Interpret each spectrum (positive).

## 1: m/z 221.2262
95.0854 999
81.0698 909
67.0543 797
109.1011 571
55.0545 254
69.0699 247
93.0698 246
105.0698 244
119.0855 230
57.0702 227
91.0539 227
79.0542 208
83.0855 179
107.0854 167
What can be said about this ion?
Composition C16H29+; not identified further. Retention time: 0.2 min.
Peaks: 55.0545 C4H7+; 57.0702 C4H9+; 67.0543 C5H7+; 69.0699 C5H9+; 79.0542 C6H7+; 81.0698 C6H9+; 83.0855 C6H11+; 93.0698 C7H9+; 95.0854 C7H11+; 107.0854 C8H11+; 109.1011 C8H13+

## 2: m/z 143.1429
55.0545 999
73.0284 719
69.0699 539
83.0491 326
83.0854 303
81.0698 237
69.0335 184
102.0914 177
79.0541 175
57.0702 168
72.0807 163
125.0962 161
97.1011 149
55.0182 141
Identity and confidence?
Likely formula C9H18O ([M+H]+, ion C9H19O+). Retention time: 0.2 min.
Peaks: 55.0545 C4H7+ (C5H12O lost); 57.0702 C4H9+ (C5H10O lost); 69.0699 C5H9+ (C4H10O lost); 81.0698 C6H9+ (C3H10O lost); 83.0854 C6H11+ (C3H8O lost); 97.1011 C7H13+ (C2H6O lost)

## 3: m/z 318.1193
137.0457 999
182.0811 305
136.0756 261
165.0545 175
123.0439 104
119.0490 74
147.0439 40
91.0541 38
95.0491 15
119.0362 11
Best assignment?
Formula C14H15N5O4 ([M+H]+), rings plus double bonds: 10. No structure assigned. Retention time: 0.3 min.
Peaks: 119.0490 C8H7O+; 123.0439 C7H7O2+; 136.0756 C8H10NO+; 137.0457 C5H5N4O+; 147.0439 C9H7O2+; 165.0545 C9H9O3+; 182.0811 C9H12NO3+

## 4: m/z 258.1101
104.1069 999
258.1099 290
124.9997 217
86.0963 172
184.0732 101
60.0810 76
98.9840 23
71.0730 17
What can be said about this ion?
No confident match or formula. Retention time: 0.4 min.

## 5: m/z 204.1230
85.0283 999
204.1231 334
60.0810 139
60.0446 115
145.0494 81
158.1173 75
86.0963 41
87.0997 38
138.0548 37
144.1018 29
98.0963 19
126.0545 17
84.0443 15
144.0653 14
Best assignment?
C9H17NO4, seen as [M+H]+. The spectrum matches Acetylcarnitine, CC(=O)OC(CC(=O)[O-])C[N+](C)(C)C (MSI level 2). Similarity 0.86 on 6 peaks. Retention time: 0.5 min.
Peaks: 60.0810 C3H10N+ protonated trimethylamine; 85.0283 C4H5O2+ acylcarnitine marker; 144.1018 C7H14NO2+ (C2H4O2 lost); 145.0494 C6H9O4+ (C3H9N lost); 204.1231 C9H18NO4+ (precursor)

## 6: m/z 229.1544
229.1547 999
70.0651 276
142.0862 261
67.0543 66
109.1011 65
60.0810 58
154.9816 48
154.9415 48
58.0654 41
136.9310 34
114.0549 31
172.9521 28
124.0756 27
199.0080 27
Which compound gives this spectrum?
Composition C11H21N2O3+; not identified further. Retention time: 0.5 min.
Peaks: 58.0654 C3H8N+; 60.0810 C3H10N+; 67.0543 C5H7+; 70.0651 C4H8N+; 109.1011 C8H13+; 114.0549 C5H8NO2+; 124.0756 C7H10NO+; 142.0862 C7H12NO2+ (C4H9NO lost); 229.1547 C11H21N2O3+ (precursor)
Structure candidates for C11H20N2O3 [M]+, most likely first: 0.30 Tmap, CC(C(=O)N1CCCC1C(=O)[O-])[N+](C)(C)C; 0.70 none of these

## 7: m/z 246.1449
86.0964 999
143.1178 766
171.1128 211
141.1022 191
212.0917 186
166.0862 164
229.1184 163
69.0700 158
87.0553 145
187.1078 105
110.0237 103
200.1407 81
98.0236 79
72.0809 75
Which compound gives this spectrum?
Likely formula C10H19N3O4 ([M+H]+, ion C10H20N3O4+). Retention time: 0.6 min.
Peaks: 69.0700 C5H9+; 72.0809 C4H10N+; 86.0964 C5H12N+; 87.0553 C3H7N2O+; 98.0236 C4H4NO2+; 110.0237 C5H4NO2+; 141.1022 C7H13N2O+; 143.1178 C7H15N2O+; 166.0862 C9H12NO2+ (CH8N2O2 lost); 171.1128 C8H15N2O2+ (C2H5NO2 lost); 187.1078 C8H15N2O3+ (C2H5NO lost); 229.1184 C10H17N2O4+ (NH3 lost)

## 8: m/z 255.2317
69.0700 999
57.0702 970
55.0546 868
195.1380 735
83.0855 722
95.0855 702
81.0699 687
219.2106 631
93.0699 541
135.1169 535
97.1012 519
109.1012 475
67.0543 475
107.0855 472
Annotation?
Putatively 16-hydroxypalmitic acid (C16H32O3, [M+H-H2O]+): O=C(O)CCCCCCCCCCCCCCCO In shorthand, FA 16:0;O. Branching and double-bond position are not determined by this spectrum. Retention time: 0.6 min.
Peaks: 55.0546 C4H7+; 57.0702 C4H9+; 67.0543 C5H7+; 69.0700 C5H9+; 81.0699 C6H9+; 83.0855 C6H11+; 93.0699 C7H9+; 95.0855 C7H11+; 97.1012 C7H13+; 107.0855 C8H11+; 109.1012 C8H13+; 135.1169 C10H15+; 219.2106 C16H27+ (2 H2O lost)

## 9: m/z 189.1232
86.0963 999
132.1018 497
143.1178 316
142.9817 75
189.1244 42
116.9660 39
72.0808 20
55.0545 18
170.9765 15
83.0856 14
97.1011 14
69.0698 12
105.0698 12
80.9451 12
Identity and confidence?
Likely formula C8H16N2O3 ([M+H]+, ion C8H17N2O3+). Class: Carboxylic acids and derivatives. Retention time: 0.7 min.
Peaks: 86.0963 C5H12N+; 132.1018 C6H14NO2+ (C2H3NO lost); 143.1178 C7H15N2O+ (CH2O2 lost); 189.1244 C8H17N2O3+ (precursor)
Structure candidates for C8H16N2O3 [M+H]+, most likely first: 0.15 Gly-Ile, CCC(C)C(NC(=O)CN)C(=O)O; 0.12 Gly-Leu, CC(C)CC(NC(=O)CN)C(=O)O; 0.73 none of these

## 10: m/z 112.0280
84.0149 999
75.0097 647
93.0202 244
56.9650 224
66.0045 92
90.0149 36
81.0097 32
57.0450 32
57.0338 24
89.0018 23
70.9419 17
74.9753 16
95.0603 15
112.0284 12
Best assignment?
No annotation. Retention time: 1.5 min.

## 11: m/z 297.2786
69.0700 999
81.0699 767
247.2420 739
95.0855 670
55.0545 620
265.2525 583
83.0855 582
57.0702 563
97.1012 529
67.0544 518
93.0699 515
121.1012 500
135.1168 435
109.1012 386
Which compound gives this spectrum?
Formula C19H36O2 ([M+H]+), rings plus double bonds: 2. No structure assigned. Retention time: 1.7 min.
Peaks: 55.0545 C4H7+; 57.0702 C4H9+; 67.0544 C5H7+; 69.0700 C5H9+; 81.0699 C6H9+; 83.0855 C6H11+; 93.0699 C7H9+; 95.0855 C7H11+; 97.1012 C7H13+; 109.1012 C8H13+; 121.1012 C9H13+; 135.1168 C10H15+; 247.2420 C18H31+ (CH6O2 lost); 265.2525 C18H33O+ (CH4O lost)

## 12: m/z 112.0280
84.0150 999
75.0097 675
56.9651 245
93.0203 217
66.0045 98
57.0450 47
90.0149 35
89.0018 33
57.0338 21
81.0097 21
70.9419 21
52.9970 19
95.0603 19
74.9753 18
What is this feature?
No confident match or formula. Retention time: 1.7 min.

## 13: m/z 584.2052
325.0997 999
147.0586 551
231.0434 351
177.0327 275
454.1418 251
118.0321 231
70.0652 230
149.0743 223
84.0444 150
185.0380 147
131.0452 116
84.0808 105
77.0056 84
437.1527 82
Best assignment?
Likely formula C21H37N5O10S2 ([M+H]+, ion C21H38N5O10S2+). Retention time: 2.1 min.
Peaks: 70.0652 C4H8N+; 77.0056 C2H5OS+; 84.0444 C4H6NO+; 84.0808 C5H10N+; 118.0321 C4H8NOS+; 131.0452 C4H7N2O3+; 147.0586 C5H11N2OS+; 149.0743 C5H13N2OS+; 437.1527 C16H29N4O6S2+; 454.1418 C15H28N5O7S2+
Structure candidates for C21H37N5O10S2 [M+H]+, most likely first: 0.23 CC(C)(CO)C(O)C(=O)NCCC(=O)NCCSSCC(NC(=O)CCC(N)C(=O)O)C(=O)NCC(=O)O (in silico); 0.77 none of these

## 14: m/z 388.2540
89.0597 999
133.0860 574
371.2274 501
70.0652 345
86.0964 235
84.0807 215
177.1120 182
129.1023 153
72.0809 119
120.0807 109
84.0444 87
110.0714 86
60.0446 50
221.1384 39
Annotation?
Composition C16H38NO9+; not identified further. Retention time: 2.2 min.
Peaks: 89.0597 C4H9O2+; 133.0860 C6H13O3+; 177.1120 C8H17O4+; 371.2274 C16H35O9+ (NH3 lost)

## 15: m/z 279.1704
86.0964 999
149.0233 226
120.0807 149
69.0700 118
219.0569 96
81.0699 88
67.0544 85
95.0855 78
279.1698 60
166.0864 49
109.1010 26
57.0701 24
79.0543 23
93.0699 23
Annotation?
Likely formula C15H22N2O3 ([M+H]+, ion C15H23N2O3+). Class: Carboxylic acids and derivatives. Retention time: 2.3 min.
Peaks: 67.0544 C5H7+; 69.0700 C5H9+; 81.0699 C6H9+; 86.0964 C5H12N+; 95.0855 C7H11+; 120.0807 C8H10N+; 149.0233 C8H5O3+; 166.0864 C9H12NO2+; 279.1698 C15H23N2O3+ (precursor)
Structure candidates for C15H22N2O3 [M+H]+, most likely first: 0.17 H-Ile-Phe, CCC(C)C(N)C(=O)NC(Cc1ccccc1)C(=O)O; 0.06 H-Leu-Phe-OH, CC(C)CC(N)C(=O)NC(Cc1ccccc1)C(=O)O; 0.77 none of these

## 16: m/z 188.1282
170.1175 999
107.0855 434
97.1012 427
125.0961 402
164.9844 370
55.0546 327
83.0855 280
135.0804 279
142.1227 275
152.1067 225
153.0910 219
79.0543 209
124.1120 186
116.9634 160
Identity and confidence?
Likely formula C9H17NO3 ([M+H]+, ion C9H18NO3+). Retention time: 2.3 min.
Peaks: 55.0546 C4H7+; 79.0543 C6H7+; 83.0855 C6H11+; 97.1012 C7H13+ (C2H5NO3 lost); 107.0855 C8H11+ (CH7NO3 lost); 124.1120 C8H14N+ (CH2O2 + H2O lost); 125.0961 C8H13O+ (CH5NO2 lost); 135.0804 C9H11O+ (2 H2O + NH3 lost); 142.1227 C8H16NO+ (CH2O2 lost); 152.1067 C9H14NO+ (2 H2O lost); 153.0910 C9H13O2+ (H2O + NH3 lost); 170.1175 C9H16NO2+ (H2O lost)
Structure candidates for C9H17NO3 [M+H]+, most likely first: 0.52 9-amino-9-oxononanoic acid, NC(=O)CCCCCCCC(=O)O; 0.07 8-amino-7-oxononanoic acid, CC(N)C(=O)CCCCCC(=O)O; 0.05 8-amino-2-methyl-8-oxooctanoic acid, CC(CCCCCC(N)=O)C(=O)O; 0.36 none of these

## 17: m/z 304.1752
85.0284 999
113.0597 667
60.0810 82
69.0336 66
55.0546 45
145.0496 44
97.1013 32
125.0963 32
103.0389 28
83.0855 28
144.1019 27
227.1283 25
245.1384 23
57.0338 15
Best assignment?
Level 3: CAR 7:1;O2 | C14H25NO6 | [M+H]+. Only the carbons, unsaturation and extra oxygens of the chain are known. Retention time: 2.3 min.
Peaks: 55.0546 C4H7+; 60.0810 C3H10N+; 69.0336 C4H5O+; 85.0284 C4H5O2+; 113.0597 C6H9O2+; 145.0496 C6H9O4+

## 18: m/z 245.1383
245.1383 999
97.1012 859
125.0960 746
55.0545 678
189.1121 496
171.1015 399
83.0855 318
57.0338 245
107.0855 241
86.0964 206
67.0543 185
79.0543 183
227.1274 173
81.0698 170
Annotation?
C12H21O5+ fits the precursor and fragments; [M+H]+ of C12H20O5. Structure not assigned. Retention time: 2.3 min.
Peaks: 55.0545 C4H7+; 57.0338 C3H5O+; 67.0543 C5H7+; 79.0543 C6H7+; 81.0698 C6H9+; 83.0855 C6H11+; 97.1012 C7H13+; 107.0855 C8H11+; 125.0960 C8H13O+; 171.1015 C9H15O3+ (C3H6O2 lost); 189.1121 C9H17O4+ (C3H4O lost); 227.1274 C12H19O4+ (H2O lost); 245.1383 C12H21O5+ (precursor)

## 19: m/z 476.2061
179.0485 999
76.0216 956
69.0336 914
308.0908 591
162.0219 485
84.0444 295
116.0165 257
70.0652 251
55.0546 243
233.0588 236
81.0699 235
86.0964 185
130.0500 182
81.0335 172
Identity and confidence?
Tentative composition C20H34N3O8S+. Retention time: 2.4 min.
Peaks: 55.0546 C4H7+; 69.0336 C4H5O+; 70.0652 C4H8N+; 76.0216 C2H6NS+; 81.0335 C5H5O+; 81.0699 C6H9+; 84.0444 C4H6NO+; 86.0964 C5H12N+; 116.0165 C4H6NOS+; 130.0500 C5H8NO3+; 162.0219 C5H8NO3S+; 308.0908 C10H18N3O6S+
Structure candidates for C20H33N3O8S [M+H]+, most likely first: 0.07 CCCCCC1OC1C(CC=O)SCC(NC(=O)CCC(N)C(=O)O)C(=O)NCC(=O)O (in silico); 0.04 CCCCCC(O)C(C=CC=O)SCC(NC(=O)CCC(N)C(=O)O)C(=O)NCC(=O)O (in silico); 0.89 none of these

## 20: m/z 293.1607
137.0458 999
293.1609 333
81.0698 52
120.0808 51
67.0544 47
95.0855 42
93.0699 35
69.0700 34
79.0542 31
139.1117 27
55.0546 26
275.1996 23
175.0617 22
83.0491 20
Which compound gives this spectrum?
C14H21N4O3+ fits the precursor and fragments; [M+H]+ of C14H20N4O3. Structure not assigned. Retention time: 2.4 min.
Peaks: 67.0544 C5H7+; 81.0698 C6H9+; 95.0855 C7H11+; 120.0808 C8H10N+; 137.0458 C5H5N4O+; 293.1609 C14H21N4O3+ (precursor)

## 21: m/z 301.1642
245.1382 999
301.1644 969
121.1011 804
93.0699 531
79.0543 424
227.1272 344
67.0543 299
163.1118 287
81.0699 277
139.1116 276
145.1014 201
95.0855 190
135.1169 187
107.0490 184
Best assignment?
Composition C15H25O6+; not identified further. Retention time: 2.4 min.
Peaks: 67.0543 C5H7+; 79.0543 C6H7+; 81.0699 C6H9+; 93.0699 C7H9+; 95.0855 C7H11+; 107.0490 C7H7O+; 121.1011 C9H13+; 135.1169 C10H15+; 139.1116 C9H15O+; 145.1014 C11H13+; 163.1118 C11H15O+; 227.1272 C12H19O4+ (C3H6O2 lost); 245.1382 C12H21O5+ (C3H4O lost); 301.1644 C15H25O6+ (precursor)

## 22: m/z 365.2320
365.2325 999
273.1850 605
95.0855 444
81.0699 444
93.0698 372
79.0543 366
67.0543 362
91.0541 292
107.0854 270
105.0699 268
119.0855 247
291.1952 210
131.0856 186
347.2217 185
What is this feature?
Composition C21H33O5+; not identified further. Retention time: 2.5 min.
Peaks: 67.0543 C5H7+; 79.0543 C6H7+; 81.0699 C6H9+; 91.0541 C7H7+; 93.0698 C7H9+; 95.0855 C7H11+; 105.0699 C8H9+; 107.0854 C8H11+; 119.0855 C9H11+; 131.0856 C10H11+; 273.1850 C18H25O2+ (C3H8O3 lost); 291.1952 C18H27O3+ (C3H6O2 lost); 347.2217 C21H31O4+ (H2O lost); 365.2325 C21H33O5+ (precursor)

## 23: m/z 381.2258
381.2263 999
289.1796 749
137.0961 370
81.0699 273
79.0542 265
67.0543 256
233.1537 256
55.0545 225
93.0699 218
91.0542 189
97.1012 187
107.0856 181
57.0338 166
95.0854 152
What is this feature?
Tentative composition C21H33O6+. Retention time: 2.5 min.
Peaks: 55.0545 C4H7+; 57.0338 C3H5O+; 67.0543 C5H7+; 79.0542 C6H7+; 81.0699 C6H9+; 91.0542 C7H7+; 93.0699 C7H9+; 95.0854 C7H11+; 97.1012 C7H13+; 107.0856 C8H11+; 137.0961 C9H13O+; 233.1537 C15H21O2+; 289.1796 C18H25O3+ (C3H8O3 lost); 381.2263 C21H33O6+ (precursor)

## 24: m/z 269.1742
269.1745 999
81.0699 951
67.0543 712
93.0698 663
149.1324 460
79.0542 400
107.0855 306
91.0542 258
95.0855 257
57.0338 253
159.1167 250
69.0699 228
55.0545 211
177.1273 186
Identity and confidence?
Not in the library, but it fragments like MG 18:3 offset by -84.0939 = -C6H12. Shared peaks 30, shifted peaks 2. Likely C15H24O4, observed as [M+H]+. Reads as C6H12 fewer (shorter chain). Treat the relationship as a lead only. Retention time: 2.5 min.
Peaks: 55.0545 C4H7+; 57.0338 C3H5O+; 67.0543 C5H7+; 69.0699 C5H9+; 79.0542 C6H7+; 81.0699 C6H9+; 91.0542 C7H7+; 93.0698 C7H9+; 95.0855 C7H11+; 107.0855 C8H11+; 149.1324 C11H17+; 159.1167 C12H15+; 177.1273 C12H17O+ (C3H8O3 lost); 269.1745 C15H25O4+ (precursor)

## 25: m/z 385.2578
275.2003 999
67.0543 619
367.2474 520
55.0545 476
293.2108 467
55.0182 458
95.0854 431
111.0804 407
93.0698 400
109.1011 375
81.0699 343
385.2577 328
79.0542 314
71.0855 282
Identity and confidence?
Composition C21H37O6+; not identified further. Retention time: 2.6 min.
Peaks: 55.0182 C3H3O+; 55.0545 C4H7+; 67.0543 C5H7+; 71.0855 C5H11+; 79.0542 C6H7+; 81.0699 C6H9+; 93.0698 C7H9+; 95.0854 C7H11+; 109.1011 C8H13+; 111.0804 C7H11O+; 275.2003 C18H27O2+; 293.2108 C18H29O3+ (C3H8O3 lost); 367.2474 C21H35O5+ (H2O lost); 385.2577 C21H37O6+ (precursor)

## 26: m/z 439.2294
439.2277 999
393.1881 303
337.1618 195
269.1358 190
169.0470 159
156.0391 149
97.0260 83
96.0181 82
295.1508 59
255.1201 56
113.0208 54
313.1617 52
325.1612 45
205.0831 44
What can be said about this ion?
Likely formula C21H36O8 ([M+Na]+, ion C21H36NaO8+). Retention time: 2.6 min.
Peaks: 97.0260 C3H6NaO2+; 113.0208 C3H6NaO3+; 169.0470 C6H10NaO4+; 205.0831 C10H14NaO3+; 255.1201 C11H20NaO5+; 269.1358 C12H22NaO5+; 295.1508 C14H24NaO5+; 313.1617 C14H26NaO6+; 325.1612 C15H26NaO6+; 337.1618 C16H26NaO6+; 393.1881 C19H30NaO7+ (C2H6O lost); 439.2277 C21H36NaO8+ (precursor)

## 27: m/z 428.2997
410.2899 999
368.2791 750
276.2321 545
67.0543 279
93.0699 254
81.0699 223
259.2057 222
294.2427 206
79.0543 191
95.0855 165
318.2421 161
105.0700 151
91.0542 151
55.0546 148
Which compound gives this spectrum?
Composition C23H42NO6+; not identified further. Retention time: 2.6 min.
Peaks: 55.0546 C4H7+; 67.0543 C5H7+; 79.0543 C6H7+; 81.0699 C6H9+; 91.0542 C7H7+; 93.0699 C7H9+; 95.0855 C7H11+; 105.0700 C8H9+; 276.2321 C18H30NO+; 294.2427 C18H32NO2+; 318.2421 C20H32NO2+; 368.2791 C21H38NO4+ (C2H4O2 lost); 410.2899 C23H40NO5+ (H2O lost)

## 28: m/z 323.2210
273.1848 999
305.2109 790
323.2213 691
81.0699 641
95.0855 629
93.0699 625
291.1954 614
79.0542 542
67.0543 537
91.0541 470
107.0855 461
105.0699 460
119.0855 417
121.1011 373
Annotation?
Composition C19H31O4+; not identified further. Retention time: 2.7 min.
Peaks: 67.0543 C5H7+; 79.0542 C6H7+; 81.0699 C6H9+; 91.0541 C7H7+; 93.0699 C7H9+; 95.0855 C7H11+; 105.0699 C8H9+; 107.0855 C8H11+; 119.0855 C9H11+; 121.1011 C9H13+; 273.1848 C18H25O2+ (CH6O2 lost); 291.1954 C18H27O3+ (CH4O lost); 305.2109 C19H29O3+ (H2O lost); 323.2213 C19H31O4+ (precursor)

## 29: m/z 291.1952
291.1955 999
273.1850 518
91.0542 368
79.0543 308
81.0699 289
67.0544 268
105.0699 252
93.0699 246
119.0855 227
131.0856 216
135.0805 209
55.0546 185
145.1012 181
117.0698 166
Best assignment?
Composition C18H27O3+; not identified further. May be an in-source fragment. Retention time: 2.7 min.
Peaks: 55.0546 C4H7+; 67.0544 C5H7+; 79.0543 C6H7+; 81.0699 C6H9+; 91.0542 C7H7+; 93.0699 C7H9+; 105.0699 C8H9+; 117.0698 C9H9+; 119.0855 C9H11+; 131.0856 C10H11+; 135.0805 C9H11O+; 145.1012 C11H13+; 273.1850 C18H25O2+ (H2O lost); 291.1955 C18H27O3+ (precursor)

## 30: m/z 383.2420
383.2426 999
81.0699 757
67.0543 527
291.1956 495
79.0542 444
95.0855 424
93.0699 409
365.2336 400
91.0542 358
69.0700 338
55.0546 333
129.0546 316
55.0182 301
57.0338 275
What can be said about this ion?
Composition C21H35O6+; not identified further. Retention time: 2.7 min.
Peaks: 55.0182 C3H3O+; 55.0546 C4H7+; 57.0338 C3H5O+; 67.0543 C5H7+; 69.0700 C5H9+; 79.0542 C6H7+; 81.0699 C6H9+; 91.0542 C7H7+; 93.0699 C7H9+; 95.0855 C7H11+; 129.0546 C6H9O3+; 291.1956 C18H27O3+ (C3H8O3 lost); 383.2426 C21H35O6+ (precursor)

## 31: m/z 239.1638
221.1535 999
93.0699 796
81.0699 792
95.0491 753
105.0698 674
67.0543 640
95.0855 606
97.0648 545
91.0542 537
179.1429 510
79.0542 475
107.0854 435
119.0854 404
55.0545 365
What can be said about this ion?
Composition C14H23O3+; not identified further. Retention time: 2.7 min.
Peaks: 55.0545 C4H7+; 67.0543 C5H7+; 79.0542 C6H7+; 81.0699 C6H9+; 91.0542 C7H7+; 93.0699 C7H9+; 95.0491 C6H7O+; 95.0855 C7H11+; 97.0648 C6H9O+; 105.0698 C8H9+; 107.0854 C8H11+; 119.0854 C9H11+; 179.1429 C12H19O+ (C2H4O2 lost); 221.1535 C14H21O2+ (H2O lost)

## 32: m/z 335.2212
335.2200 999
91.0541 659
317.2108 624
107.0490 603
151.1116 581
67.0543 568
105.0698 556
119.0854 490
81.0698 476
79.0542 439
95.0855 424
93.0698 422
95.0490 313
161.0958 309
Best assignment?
Composition C20H31O4+; not identified further. Retention time: 2.7 min.
Peaks: 67.0543 C5H7+; 79.0542 C6H7+; 81.0698 C6H9+; 91.0541 C7H7+; 93.0698 C7H9+; 95.0490 C6H7O+; 95.0855 C7H11+; 105.0698 C8H9+; 107.0490 C7H7O+; 119.0854 C9H11+; 151.1116 C10H15O+; 161.0958 C11H13O+; 317.2108 C20H29O3+ (H2O lost); 335.2200 C20H31O4+ (precursor)

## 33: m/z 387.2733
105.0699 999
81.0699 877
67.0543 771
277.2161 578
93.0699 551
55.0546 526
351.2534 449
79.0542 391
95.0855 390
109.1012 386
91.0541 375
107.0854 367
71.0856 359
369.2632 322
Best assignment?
Likely formula C21H38O6 ([M+H]+, ion C21H39O6+). Retention time: 2.8 min.
Peaks: 55.0546 C4H7+; 67.0543 C5H7+; 71.0856 C5H11+; 79.0542 C6H7+; 81.0699 C6H9+; 91.0541 C7H7+; 93.0699 C7H9+; 95.0855 C7H11+; 105.0699 C8H9+; 107.0854 C8H11+; 109.1012 C8H13+; 277.2161 C18H29O2+; 351.2534 C21H35O4+ (2 H2O lost); 369.2632 C21H37O5+ (H2O lost)

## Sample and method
Instrument: Q Exactive
Preparation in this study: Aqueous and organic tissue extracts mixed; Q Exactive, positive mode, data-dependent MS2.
Sample: run type: pooled QC; method: Q Exactive, positive mode, ddMS2
Title: Mice GIMap Oesophagus Positive
